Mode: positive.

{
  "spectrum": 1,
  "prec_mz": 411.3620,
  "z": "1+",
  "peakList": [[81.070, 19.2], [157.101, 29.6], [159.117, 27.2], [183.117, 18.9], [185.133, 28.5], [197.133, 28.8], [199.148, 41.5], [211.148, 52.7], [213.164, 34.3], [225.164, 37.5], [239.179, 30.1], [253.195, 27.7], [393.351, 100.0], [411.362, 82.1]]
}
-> The ion is C29H47O+. Likely class: Steroids and steroid derivatives. Confidence 0.99.
Peak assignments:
81.070 = C6H9+
157.101 = C12H13+
159.117 = C12H15+
183.117 = C14H15+
185.133 = C14H17+
197.133 = C15H17+
199.148 = C15H19+
211.148 = C16H19+
213.164 = C16H21+ loss of C13H26O
225.164 = C17H21+ loss of C12H26O
239.179 = C18H23+ loss of C11H24O
253.195 = C19H25+ loss of C10H22O
393.351 = C29H45+ loss of H2O
411.362 = precursor

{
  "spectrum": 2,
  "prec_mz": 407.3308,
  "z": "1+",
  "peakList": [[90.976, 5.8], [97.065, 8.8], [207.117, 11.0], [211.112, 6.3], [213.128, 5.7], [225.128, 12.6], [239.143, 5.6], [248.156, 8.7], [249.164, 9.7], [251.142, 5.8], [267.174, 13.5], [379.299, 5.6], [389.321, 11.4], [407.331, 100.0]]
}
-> Ion formula probably C29H43O+. Likely class: Steroids and steroid derivatives. Confidence 0.84.
Peak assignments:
97.065 = C6H9O+
207.117 = C16H15+
211.112 = C15H15O+ loss of C14H28
213.128 = C15H17O+ loss of C14H26
225.128 = C16H17O+ loss of C13H26
239.143 = C17H19O+ loss of C12H24
248.156 = C19H20+•
249.164 = C19H21+ loss of C10H22O
267.174 = C19H23O+ loss of C10H20
379.299 = C27H39O+ loss of C2H4
389.321 = C29H41+ loss of H2O
407.331 = precursor

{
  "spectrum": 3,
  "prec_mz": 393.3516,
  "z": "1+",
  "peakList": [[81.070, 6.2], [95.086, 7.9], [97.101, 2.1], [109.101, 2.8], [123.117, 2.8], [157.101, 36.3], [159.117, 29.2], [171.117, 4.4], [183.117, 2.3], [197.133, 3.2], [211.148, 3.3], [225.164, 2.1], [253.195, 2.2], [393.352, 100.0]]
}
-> The ion is C29H45+. Another ion of the same compound would help confirm this. Confidence 0.97.
Peak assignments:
81.070 = C6H9+
95.086 = C7H11+
97.101 = C7H13+
109.101 = C8H13+
123.117 = C9H15+
157.101 = C12H13+
159.117 = C12H15+
171.117 = C13H15+
183.117 = C14H15+
197.133 = C15H17+ loss of C14H28
211.148 = C16H19+ loss of C13H26
225.164 = C17H21+ loss of C12H24
253.195 = C19H25+ loss of C10H20
393.352 = precursor

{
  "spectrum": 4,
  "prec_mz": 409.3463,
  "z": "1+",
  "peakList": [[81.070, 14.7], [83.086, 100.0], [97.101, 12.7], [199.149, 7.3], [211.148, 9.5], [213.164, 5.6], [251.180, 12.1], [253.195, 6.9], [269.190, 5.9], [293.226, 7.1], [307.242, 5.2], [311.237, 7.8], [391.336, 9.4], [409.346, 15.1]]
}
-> The ion is C29H45O+. Confidence 0.99.
Peak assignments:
81.070 = C6H9+
83.086 = C6H11+
97.101 = C7H13+
199.149 = C15H19+
211.148 = C16H19+ loss of C13H26O
213.164 = C16H21+ loss of C13H24O
251.180 = C19H23+ loss of C10H22O
253.195 = C19H25+ loss of C10H20O
269.190 = C19H25O+ loss of C10H20
293.226 = C22H29+ loss of C7H16O
307.242 = C23H31+ loss of C6H14O
311.237 = C22H31O+ loss of C7H14
391.336 = C29H43+ loss of H2O
409.346 = precursor

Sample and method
Mass spectrometer: Q Exactive
Preparation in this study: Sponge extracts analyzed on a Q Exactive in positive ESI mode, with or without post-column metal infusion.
Sample metadata: method: positive mode, Fe/Cu/Zn infusion; material: sponge extract
Title: 06102022 QE pos-mode
Keywords: sponge, metal, halogen
